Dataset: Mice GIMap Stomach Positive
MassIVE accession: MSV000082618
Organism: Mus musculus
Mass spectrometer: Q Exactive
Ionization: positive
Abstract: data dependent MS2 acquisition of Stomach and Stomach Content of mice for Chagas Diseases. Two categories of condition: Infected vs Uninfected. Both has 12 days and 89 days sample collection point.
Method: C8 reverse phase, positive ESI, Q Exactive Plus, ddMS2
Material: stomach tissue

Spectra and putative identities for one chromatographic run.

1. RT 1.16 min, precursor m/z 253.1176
55.0545  9
60.0445  58 <C2H6NO+>
67.0543  8
69.0699  10 <C5H9+>
70.0651  13 <C4H8N+>
72.0808  10 <C4H10N+>
81.0697  11 <C6H9+>
84.0806  18 <C5H10N+>
86.0962  13 <C5H12N+>
91.0539  8
95.0853  12 <C7H11+>
120.0805  100 <C8H10N+>
136.0753  25 <C8H10NO+>
165.0543  12
166.0859  59 <C9H12NO2+>
182.0809  20
207.1126  19 <C11H15N2O2+>
253.1187  30 <C12H17N2O4+ precursor>
Best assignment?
[M+H]+ of C12H16N2O4. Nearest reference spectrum Ser-phe, NC(CO)C(=O)NC(Cc1ccccc1)C(=O)O; the fit is partial, so an isomer is as likely. (Carboxylic acids and derivatives)

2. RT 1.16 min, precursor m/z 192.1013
58.0653  27 <C3H8N+>
70.0651  34 <C4H8N+>
72.0807  34 <C4H10N+>
86.0962  34
98.0598  16 <C5H8NO+>
98.0963  14
105.0695  10 <C8H9+>
106.0650  10 <C7H8N+>
107.0489  20 <C7H7O+>
108.9610  13
120.0805  29 <C8H10N+>
135.0438  100 <C8H7O2+>
148.0753  28 <C9H10NO+>
148.1112  10 <C10H14N+>
152.0702  15 <C8H10NO2+>
152.9861  10
166.0856  13 <C9H12NO2+>
176.0699  12 <C10H10NO2+>
Annotation?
Composition C11H14NO2+; not identified further. May be an in-source fragment.

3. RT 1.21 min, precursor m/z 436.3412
57.0702  5 <C4H9+>
70.0652  27
71.0855  15 <C5H11+>
72.0807  19
84.0443  5
84.0806  13
86.0965  21
110.0712  12
116.0706  12
120.0807  13
149.0231  100 <C8H5O3+>
162.0549  4
167.0339  11 <C8H7O4+>
229.0193  4
229.1546  13
264.0168  11
282.0277  8
338.0549  3
Which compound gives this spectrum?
Composition C26H46NO4+; not identified further. Class: Benzene and substituted derivatives.

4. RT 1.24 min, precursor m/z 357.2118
70.0651  100 <C4H8N+>
72.0806  14 <C4H10N+>
83.0602  22 <C4H7N2+>
84.0442  33 <C4H6NO+>
84.0806  33 <C5H10N+>
86.0962  71 <C5H12N+>
110.0713  13 <C5H8N3+>
116.0703  30 <C5H10NO2+>
129.1020  24 <C6H13N2O+>
132.1015  14 <C6H14NO2+>
181.0966  9 <C9H13N2O2+>
196.1441  11 <C10H18N3O+>
197.1282  9 <C10H17N2O2+>
208.1085  9
209.0916  9 <C10H13N2O3+>
214.1547  9 <C10H20N3O2+>
242.1491  22 <C11H20N3O3+>
339.2016  21 <C16H27N4O4+>
What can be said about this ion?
Ion C16H29N4O5+, likely [M+H]+ of C16H28N4O5; structure open. Class: Carboxylic acids and derivatives.
Possible structures for C16H28N4O5 [M+H]+ (probability): Gln-Ile-Pro, CCC(C)C(NC(=O)C(N)CCC(N)=O)C(=O)N1CCCC1C(=O)O, p=7% | Gln-Leu-Pro, CC(C)CC(NC(=O)C(N)CCC(N)=O)C(=O)N1CCCC1C(=O)O, p=7% | something else, p=86%

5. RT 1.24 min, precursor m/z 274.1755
70.0651  8 <C4H8N+>
72.0807  26 <C4H10N+>
84.0443  7 <C4H6NO+>
84.0806  8 <C5H10N+>
86.0962  87 <C5H12N+>
115.0863  100 <C5H11N2O+>
120.0805  4 <C8H10N+>
129.1019  17 <C6H13N2O+>
132.1017  62 <C6H14NO2+>
143.0812  78 <C6H11N2O2+>
144.0653  6 <C6H10NO3+>
157.0969  4
157.1332  9 <C8H17N2O+>
161.0917  7 <C6H13N2O3+>
185.1283  3
203.1387  24 <C9H19N2O3+>
215.0809  2
274.1724  4 <C12H24N3O4+ precursor>
Best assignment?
Ion C12H24N3O4+, likely [M+H]+ of C12H23N3O4; structure open.
Possible structures for C12H23N3O4 [M+H]+ (probability): Ala-Ala-Leu, CC(C)CC(NC(=O)C(C)NC(=O)C(C)N)C(=O)O, p=19% | Ala-Ala-Ile, CCC(C)C(NC(=O)C(C)NC(=O)C(C)N)C(=O)O, p=14% | something else, p=67%

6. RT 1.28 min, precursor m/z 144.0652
57.0337  6 <C3H5O+>
60.0445  21 <C2H6NO+>
70.0650  5 <C4H8N+>
84.0442  9 <C4H6NO+>
85.0282  100 <C4H5O2+>
91.0540  5
98.0598  14 <C5H8NO+>
98.0962  7
102.0547  5 <C4H8NO2+>
103.0540  7
113.0290  3
115.0540  15
117.0696  59
126.0547  15 <C6H8NO2+>
128.0492  4
144.0656  70 <C6H10NO3+ precursor>
Identity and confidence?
Composition C6H10NO3+; not identified further.

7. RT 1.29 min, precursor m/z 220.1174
60.0445  17
72.0442  13 <C3H6NO+>
72.0806  13
84.0442  18
84.0806  14
85.0646  13 <C5H9O+>
86.0963  21 <C5H12N+>
90.0548  100 <C3H8NO2+>
95.0487  10 <C6H7O+>
98.0234  11 <C4H4NO2+>
116.0341  16 <C4H6NO3+>
120.0800  10
124.0754  20 <C7H10NO+>
136.0614  14
184.0964  20 <C9H14NO3+>
192.0645  15
202.1076  37 <C9H16NO4+>
220.1170  59 <C9H18NO5+ precursor>
Annotation?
Tentative: pantothenic acid (C9H17NO5, [M+H]+), CC(C)(CO)C(O)C(=O)NCCC(=O)O, or a close isomer.

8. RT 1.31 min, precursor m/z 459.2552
83.0602  31 <C4H7N2+>
84.0442  100 <C4H6NO+>
86.0962  46 <C5H12N+>
89.0707  61 <C3H9N2O+>
101.0708  42 <C4H9N2O+>
129.0656  18 <C5H9N2O2+>
132.1017  25 <C6H14NO2+>
138.0546  9 <C7H8NO2+>
166.0495  23 <C8H8NO3+>
183.0761  26 <C8H11N2O3+>
197.1281  23 <C10H17N2O2+>
200.1025  48 <C8H14N3O3+>
240.0974  8 <C10H14N3O4+>
242.1494  66 <C11H20N3O3+>
243.1335  47 <C11H19N2O4+>
260.1599  77 <C11H22N3O4+>
311.1342  7 <C13H19N4O5+>
328.1608  28 <C13H22N5O5+>
Best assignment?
Ion C19H35N6O7+, likely [M+H]+ of C19H34N6O7; structure open.
Possible structures for C19H34N6O7 [M+H]+ (probability): CC(C)CC(NC(=O)C(CCC(N)=O)NC(=O)C(CCC(N)=O)NC(=O)C(C)N)C(=O)O (in silico), p=15% | CCC(C)C(NC(=O)C(CCC(N)=O)NC(=O)C(CCC(N)=O)NC(=O)C(C)N)C(=O)O (in silico), p=5% | something else, p=80%

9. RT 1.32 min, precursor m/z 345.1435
70.0650  7
72.0807  13
84.0443  4
84.0806  7
86.0962  18
91.0541  19 <C7H7+>
107.0489  2 <C7H7O+>
119.0489  16 <C8H7O+>
129.1019  4
136.0755  100 <C8H10NO+>
157.1333  4
161.0917  5
162.0546  2 <C9H8NO2+>
165.0541  2 <C9H9O3+>
182.0807  6 <C9H12NO3+>
185.1289  3
345.1385  9
Which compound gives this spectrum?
[M+H]+ of C18H20N2O5. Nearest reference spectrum Tyr-Tyr, NC(Cc1ccc(O)cc1)C(O)=NC(Cc1ccc(O)cc1)C(=O)O; the fit is partial, so an isomer is as likely. Class: Organic acids and derivatives / Carboxylic acids and derivatives.

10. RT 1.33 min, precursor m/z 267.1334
56.0497  20 <C3H6N+>
70.0650  11 <C4H8N+>
72.0807  51 <C4H10N+>
74.0599  100 <C3H8NO+>
84.0806  10 <C5H10N+>
86.0963  11 <C5H12N+>
91.0541  6 <C7H7+>
120.0805  62 <C8H10N+>
129.1021  5 <C6H13N2O+>
136.0754  21 <C8H10NO+>
137.0594  61 <C8H9O2+>
166.0859  40 <C9H12NO2+>
179.0700  13 <C10H11O3+>
196.0965  16
221.1279  10 <C12H17N2O2+>
249.1238  8 <C13H17N2O3+>
250.1432  35
267.1343  28 <C13H19N2O4+ precursor>
Best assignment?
[M+H]+ of C13H18N2O4. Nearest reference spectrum H-Thr-Phe-OH, c1ccccc1CC(NC(=O)C(N)C(C)O)C(=O)O; the fit is partial, so an isomer is as likely. (Organic acids and derivatives > Carboxylic acids and derivatives)

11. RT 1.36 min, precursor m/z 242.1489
55.0545  18 <C4H7+>
56.0496  12 <C3H6N+>
69.0697  12 <C5H9+>
70.0651  25 <C4H8N+>
72.0807  64 <C4H10N+>
81.0332  14 <C5H5O+>
83.0602  90 <C4H7N2+>
84.0442  21 <C4H6NO+>
84.0806  40 <C5H10N+>
86.0962  100 <C5H12N+>
110.0711  50 <C5H8N3+>
120.0808  14 <C8H10N+>
129.1019  27 <C6H13N2O+>
197.1278  14 <C10H17N2O2+>
219.0800  22
224.0913  9
237.0910  11
242.1495  39 <C11H20N3O3+ precursor>
What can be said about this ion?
Composition C11H20N3O3+; not identified further. Class: Carboxylic acids and derivatives.

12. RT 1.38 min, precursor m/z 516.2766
70.0651  11 <C4H8N+>
83.0602  33 <C4H7N2+>
84.0442  100 <C4H6NO+>
86.0962  24 <C5H12N+>
101.0708  25 <C4H9N2O+>
128.0816  29 <C5H10N3O+>
129.0656  36 <C5H9N2O2+>
146.0922  6 <C5H12N3O2+>
197.1279  9 <C10H17N2O2+>
211.1187  11 <C9H15N4O2+>
239.1131  17 <C10H15N4O3+>
240.0974  24 <C10H14N3O4+>
242.1493  14 <C11H20N3O3+>
243.1334  11 <C11H19N2O4+>
257.1237  11 <C10H17N4O4+>
260.1598  13 <C11H22N3O4+>
368.1558  20 <C15H22N5O6+>
498.2665  25 <C21H36N7O7+>
Which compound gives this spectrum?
Ion C21H38N7O8+, likely [M+H]+ of C21H37N7O8; structure open. Class: Polypeptides.
Possible structures for C21H37N7O8 [M+H]+ (probability): CC(C)CC(NC(=O)C(CCC(N)=O)NC(=O)C(CCC(N)=O)NC(=O)C(N)CCC(N)=O)C(=O)O (in silico), p=7% | CCC(C)C(NC(=O)C(CCC(N)=O)NC(=O)C(CCC(N)=O)NC(=O)C(N)CCC(N)=O)C(=O)O (in silico), p=5% | something else, p=88%

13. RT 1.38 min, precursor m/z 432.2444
56.0497  20 <C3H6N+>
70.0651  16 <C4H8N+>
72.0806  28 <C4H10N+>
74.0599  100 <C3H8NO+>
84.0442  37 <C4H6NO+>
84.0807  27 <C5H10N+>
86.0962  70 <C5H12N+>
101.0706  15 <C4H9N2O+>
110.0711  58 <C5H8N3+>
119.0813  54 <C4H11N2O2+>
129.1019  17 <C6H13N2O+>
162.0548  15 <C9H8NO2+>
223.1548  13 <C11H19N4O+>
230.1131  72 <C9H16N3O4+>
251.1488  14
284.0024  22
311.9967  22
343.1974  16 <C15H27N4O5+>
Best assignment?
Ion C18H34N5O7+, likely [M+H]+ of C18H33N5O7; structure open.

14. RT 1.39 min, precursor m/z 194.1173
55.0545  7 <C4H7+>
58.0653  18 <C3H8N+>
70.0651  17 <C4H8N+>
72.0807  27 <C4H10N+>
86.0963  8 <C5H12N+>
98.0598  9 <C5H8NO+>
98.0961  7 <C6H12N+>
105.0699  8 <C8H9+>
107.0490  12 <C7H7O+>
108.9609  7
110.0597  5 <C6H8NO+>
120.0806  16 <C8H10N+>
135.0438  65 <C8H7O2+>
148.0755  13 <C9H10NO+>
152.0703  8 <C8H10NO2+>
166.0856  6 <C9H12NO2+>
176.0703  7
194.1171  100 <C11H16NO2+ precursor>
What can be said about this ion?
Composition C11H16NO2+; not identified further.
Possible structures for C11H17NO3 [M+H-H2O]+ (probability): isoproterenol, CC(C)NCC(O)c1ccc(O)c(O)c1, p=20% | something else, p=80%

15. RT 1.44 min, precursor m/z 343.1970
70.0650  100 <C4H8N+>
72.0807  17 <C4H10N+>
84.0443  9 <C4H6NO+>
84.0806  17 <C5H10N+>
86.0962  44 <C5H12N+>
110.0711  10 <C5H8N3+>
116.0703  18 <C5H10NO2+>
155.0811  12 <C7H11N2O2+>
200.1390  8 <C9H18N3O2+>
212.1023  9 <C9H14N3O3+>
228.1341  15 <C10H18N3O3+>
229.1543  14 <C11H21N2O3+>
267.1333  10 <C13H19N2O4+>
301.9972  9
309.1443  17
320.0079  9
326.1706  12 <C15H24N3O5+>
343.1981  17 <C15H27N4O5+ precursor>
Which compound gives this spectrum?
Composition C15H27N4O5+; not identified further. Class: Carboxylic acids and derivatives.

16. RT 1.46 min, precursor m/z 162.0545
84.0443  1
84.9595  1
89.0382  1 <C7H5+>
91.0540  1 <C7H7+>
106.0649  1 <C7H8N+>
107.0488  1 <C7H7O+>
116.0492  15 <C8H6N+>
116.0704  1
134.0598  15 <C8H8NO+>
144.0441  15 <C9H6NO+>
145.0840  2
162.0546  100 <C9H8NO2+ precursor>
Which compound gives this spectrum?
Composition C9H8NO2+; not identified further. May be an in-source fragment.

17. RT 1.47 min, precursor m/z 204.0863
60.0445  100 <C2H6NO+>
68.0494  7 <C4H6N+>
84.0442  30 <C4H6NO+>
84.0806  17 <C5H10N+>
85.0282  10 <C4H5O2+>
86.0962  9 <C5H12N+>
96.0442  12 <C5H6NO+>
97.0282  13 <C5H5O2+>
103.0541  6
114.0548  10 <C5H8NO2+>
120.0805  40
126.0547  27 <C6H8NO2+>
129.1019  7
130.0860  8 <C6H12NO2+>
138.0547  11 <C7H8NO2+>
144.0653  6 <C6H10NO3+>
147.1125  7
204.0861  31 <C8H14NO5+ precursor>
Annotation?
Composition C8H14NO5+; not identified further.

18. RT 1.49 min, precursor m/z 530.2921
70.0651  17 <C4H8N+>
83.0602  30 <C4H7N2+>
84.0443  77 <C4H6NO+>
86.0962  100 <C5H12N+>
101.0707  23 <C4H9N2O+>
128.0817  26 <C5H10N3O+>
129.0657  28 <C5H9N2O2+>
154.0969  17 <C7H12N3O+>
155.0812  20 <C7H11N2O2+>
172.1074  14 <C7H14N3O2+>
182.0922  15 <C8H12N3O2+>
200.1028  14 <C8H14N3O3+>
239.1138  18 <C10H15N4O3+>
240.0971  18 <C10H14N3O4+>
311.1342  22 <C13H19N4O5+>
313.1870  17 <C14H25N4O4+>
328.1618  14
512.2827  20 <C22H38N7O7+>
Identity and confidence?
Ion C22H40N7O8+, likely [M+H]+ of C22H39N7O8; structure open. Class: Polypeptides.

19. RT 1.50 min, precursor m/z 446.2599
55.0544  8 <C4H7+>
70.0651  6 <C4H8N+>
72.0807  100 <C4H10N+>
74.0600  5 <C3H8NO+>
83.0602  7 <C4H7N2+>
84.0442  23 <C4H6NO+>
84.0806  10 <C5H10N+>
86.0962  31 <C5H12N+>
101.0707  9 <C4H9N2O+>
110.0710  15 <C5H8N3+>
117.1020  16 <C5H13N2O+>
129.1021  5 <C6H13N2O+>
132.1018  6 <C6H14NO2+>
152.0706  5 <C8H10NO2+>
173.1281  8 <C8H17N2O2+>
201.1232  6 <C9H17N2O3+>
211.1073  11 <C10H15N2O3+>
228.1338  35 <C10H18N3O3+>
Best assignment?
Ion C19H36N5O7+, likely [M+H]+ of C19H35N5O7; structure open.
Possible structures for C19H35N5O7 [M+H]+ (probability): CC(C)CC(NC(=O)C(CO)NC(=O)C(CCC(N)=O)NC(=O)C(N)C(C)C)C(=O)O (in silico), p=10% | CCC(C)C(NC(=O)C(CO)NC(=O)C(CCC(N)=O)NC(=O)C(N)C(C)C)C(=O)O (in silico), p=5% | something else, p=85%

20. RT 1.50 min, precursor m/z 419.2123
56.0498  17 <C3H6N+>
57.0700  20 <C4H9+>
70.0650  96 <C4H8N+>
71.0854  43 <C5H11+>
72.0807  47 <C4H10N+>
74.0599  50 <C3H8NO+>
84.0443  43 <C4H6NO+>
84.0806  25 <C5H10N+>
85.1009  17 <C6H13+>
86.0963  100 <C5H12N+>
102.0547  23 <C4H8NO2+>
132.1018  26 <C6H14NO2+>
145.0972  19 <C6H13N2O2+>
149.0231  48 <C8H5O3+>
173.0923  17 <C7H13N2O3+>
201.1233  17 <C9H17N2O3+>
247.1283  24 <C10H19N2O5+>
288.1182  24 <C11H18N3O6+>
Annotation?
Ion C17H31N4O8+, likely [M+H]+ of C17H30N4O8; structure open.

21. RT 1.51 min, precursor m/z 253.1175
55.0545  11
60.0445  64 <C2H6NO+>
67.0542  11
69.0698  11 <C5H9+>
70.0652  23 <C4H8N+>
72.0807  16 <C4H10N+>
81.0698  15 <C6H9+>
84.0807  27 <C5H10N+>
86.0963  16 <C5H12N+>
95.0853  16 <C7H11+>
120.0806  100 <C8H10N+>
123.0439  10
136.0755  23 <C8H10NO+>
162.0547  29
166.0860  62 <C9H12NO2+>
207.1125  16 <C11H15N2O2+>
208.0594  14
253.1183  28 <C12H17N2O4+ precursor>
Annotation?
C12H16N2O4, [M+H]+: Ser-phe or an isomer (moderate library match). NC(CO)C(=O)NC(Cc1ccccc1)C(=O)O. Class: Organic acids and derivatives / Carboxylic acids and derivatives.

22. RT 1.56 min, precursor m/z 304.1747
56.0497  5
69.0334  9 <C4H5O+>
69.0698  5 <C5H9+>
72.0807  4
74.0599  22
84.0442  4
84.0806  4
85.0282  17 <C4H5O2+>
86.0962  15
100.0755  7
101.0708  7
113.0594  100 <C6H9O2+>
125.0595  9 <C7H9O2+>
132.1016  9
143.0699  4 <C7H11O3+>
145.0968  27
173.0917  23
304.1747  19 <C14H26NO6+ precursor>
Annotation?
Composition C14H26NO6+; not identified further.

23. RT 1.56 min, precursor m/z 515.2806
70.0651  100 <C4H8N+>
72.0807  23 <C4H10N+>
84.0441  8 <C4H6NO+>
84.0807  7 <C5H10N+>
86.0962  43 <C5H12N+>
116.0705  10 <C5H10NO2+>
130.0499  9 <C5H8NO3+>
141.1019  30 <C7H13N2O+>
147.0759  10 <C5H11N2O3+>
157.1333  9 <C8H17N2O+>
162.0546  37 <C9H8NO2+>
163.0581  17
169.0967  31 <C8H13N2O2+>
187.1073  16 <C8H15N2O3+>
216.0981  7 <C8H14N3O4+>
234.1080  7 <C8H16N3O5+>
282.1804  12 <C14H24N3O3+>
369.2109  8
Annotation?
Ion C22H39N6O8+, likely [M+H]+ of C22H38N6O8; structure open. Class: Polypeptides.
Possible structures for C22H38N6O8 [M+H]+ (probability): CC(C)CC(NC(=O)C(C)NC(=O)C1CCCN1)C(=O)NC(CO)C(=O)NC(CCC(N)=O)C(=O)O (in silico), p=15% | something else, p=85%

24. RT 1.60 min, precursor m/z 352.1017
69.0335  3
72.0807  8 <C4H10N+>
81.0333  7 <C5H5O+>
84.0442  2
84.0806  3
85.0282  3
86.0962  6 <C5H12N+>
99.0438  2
109.0282  7 <C6H5O2+>
120.0805  8 <C8H10N+>
127.0386  9 <C6H7O3+>
134.0597  3
136.0755  3
143.1176  3
162.0545  100 <C9H8NO2+>
190.0494  14 <C10H8NO3+>
208.0600  12 <C10H10NO4+>
334.0908  3
Identity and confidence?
Composition C16H18NO8+; not identified further.

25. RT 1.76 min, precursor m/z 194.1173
55.0545  8 <C4H7+>
58.0653  16 <C3H8N+>
70.0651  18 <C4H8N+>
72.0807  31 <C4H10N+>
86.0962  10 <C5H12N+>
98.0597  10 <C5H8NO+>
98.0963  8 <C6H12N+>
105.0698  6 <C8H9+>
107.0489  12 <C7H7O+>
108.9609  11
120.0806  19 <C8H10N+>
135.0438  66 <C8H7O2+>
140.9863  7
148.0753  11 <C9H10NO+>
152.0705  9 <C8H10NO2+>
166.0852  8 <C9H12NO2+>
176.0700  7
194.1170  100 <C11H16NO2+ precursor>
Annotation?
Composition C11H16NO2+; not identified further.
Possible structures (probability): isoproterenol, CC(C)NCC(O)c1ccc(O)c(O)c1 as [M+H-H2O]+, p=12% | 2-phenyl-2-(propan-2-ylamino)acetic acid, CC(C)NC(C(=O)O)c1ccccc1 as [M+H]+, p=3% | something else, p=85%

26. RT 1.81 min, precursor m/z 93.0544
53.0390  7
57.0337  100 <C3H5O+>
60.9579  7
75.0439  10 <C3H7O2+>
91.0539  12
Identity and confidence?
Ion C3H9O3+, likely [M+H]+ of C3H8O3; structure open. Class: Organooxygen compounds.
Possible structures for C3H8O3 [M+H]+ (probability): Glycerol, OCC(O)CO, p=62% | something else, p=38%

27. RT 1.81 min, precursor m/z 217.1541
69.0698  8 <C5H9+>
70.0651  3
72.0806  4
74.0235  5 <C2H4NO2+>
86.0962  100 <C5H12N+>
104.0703  5 <C4H10NO2+>
130.0650  2
144.0804  97
146.0597  2
171.0911  2
217.1532  3 <C10H21N2O3+ precursor>
Best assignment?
Ion C10H21N2O3+, likely [M+H]+ of C10H20N2O3; structure open. Class: Carboxylic acids and derivatives.

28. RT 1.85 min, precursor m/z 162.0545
84.0442  1
84.9594  1
89.0382  1 <C7H5+>
91.0539  1 <C7H7+>
106.0649  1 <C7H8N+>
107.0488  1 <C7H7O+>
116.0491  15 <C8H6N+>
116.0702  1
134.0597  15 <C8H8NO+>
138.9855  1
144.0440  15 <C9H6NO+>
144.0648  1
162.0544  100 <C9H8NO2+ precursor>
Annotation?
Composition C9H8NO2+; not identified further. Class: Quinolines and derivatives. May be an in-source fragment.

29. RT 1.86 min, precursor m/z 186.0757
60.0445  12 <C2H6NO+>
70.0650  12 <C4H8N+>
84.0442  55 <C4H6NO+>
85.0282  66 <C4H5O2+>
96.0442  13 <C5H6NO+>
97.0281  10 <C5H5O2+>
98.0598  18 <C5H8NO+>
112.0754  11 <C6H10NO+>
114.0547  67 <C5H8NO2+>
115.9536  11
122.0598  29 <C7H8NO+>
126.0547  100 <C6H8NO2+>
127.0388  7 <C6H7O3+>
138.0546  19 <C7H8NO2+>
140.0703  23 <C7H10NO2+>
144.0652  22 <C6H10NO3+>
168.0650  19 <C8H10NO3+>
186.0758  63 <C8H12NO4+ precursor>
Identity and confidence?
Composition C8H12NO4+; not identified further.
